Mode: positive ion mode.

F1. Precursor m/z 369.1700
    70.0650	14.4
    136.0518	13.2 = C8H8O2+•
    151.0753	100.0 = C9H11O2+
    188.0832	20.2 = C12H12O2+•
    201.0910	34.3 = C13H13O2+ loss of C9H12O3
    203.1067	19.2 = C13H15O2+ loss of C9H10O3
    231.1015	18.0 = C14H15O3+ loss of C8H10O2
    289.1224	11.1 = C20H17O2+ loss of C2H8O3
    298.1200	27.8 = C18H18O4+•
    305.1171	23.5 = C20H17O3+ loss of C2H8O2
    308.1406	11.3 = C20H20O3+•
    320.1406	24.3 = C21H20O3+•
    321.1121	11.5 = C20H17O4+ loss of C2H8O
    324.1355	16.8 = C20H20O4+•
Interpretation: Level 4: C22H25O5+.

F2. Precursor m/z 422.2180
    136.0518	8.0
    151.0752	100.0 = C9H11O2+
    172.0884	10.0
    175.0753	7.9 = C11H11O2+
    177.0911	26.0 = C11H13O2+
    188.0832	22.8 = C12H12O2+•
    189.0912	42.2 = C12H13O2+
    201.0913	40.4 = C13H13O2+
    203.1069	54.5 = C13H15O2+
    231.1022	15.6
    298.1204	8.1
    320.1407	10.0 = C21H20O3+•
    339.1603	10.2
    351.1603	12.3
Interpretation: C22H32NO7+; most likely C22H28O7 as [M+NH4]+. No structure assigned. Likely class: Furanoid lignans.
Candidates for C22H28O7 [M+NH4]+, with the chance of each: 0.46 Fargesol, COc1ccc(C(O)C2COC(c3ccc(OC)c(OC)c3)C2CO)cc1OC; 0.03 COc1ccc(CC2COCC2(O)C(O)c2ccc(OC)c(OC)c2)cc1OC; 0.51 other

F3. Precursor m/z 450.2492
    136.0518	9.0
    151.0750	100.0 = C9H11O2+
    172.0873	9.1
    174.0673	7.8
    177.0912	11.4 = C11H13O2+
    178.0852	7.2 = C10H12NO2+
    188.0830	15.9 = C12H12O2+•
    189.0908	40.2 = C12H13O2+
    201.0908	32.4 = C13H13O2+
    203.1066	47.3 = C13H15O2+
    231.1013	10.4 = C14H15O3+
    298.1193	8.3
    320.1389	9.9
    351.1576	7.8 = C22H23O4+ loss of C2H13NO3
Interpretation: C24H36NO7+; most likely C24H32O7 as [M+NH4]+. No structure assigned. Likely class: Furanoid lignans.
Candidates for C24H32O7 [M+NH4]+, with the chance of each: 0.07 CCOC(c1ccc(OC)c(OC)c1)C1COC(c2ccc(OC)c(OC)c2)C1CO (in silico); 0.06 2,5-bis(3,4-dimethoxyphenyl)-3,4-bis(methoxymethyl)oxolane, COCC1C(c2ccc(OC)c(OC)c2)OC(c2ccc(OC)c(OC)c2)C1COC; 0.03 COCC1C(c2ccc(OC)c(OC)c2)c2cc(OC)c(OC)cc2CC1(O)COC; 0.84 other
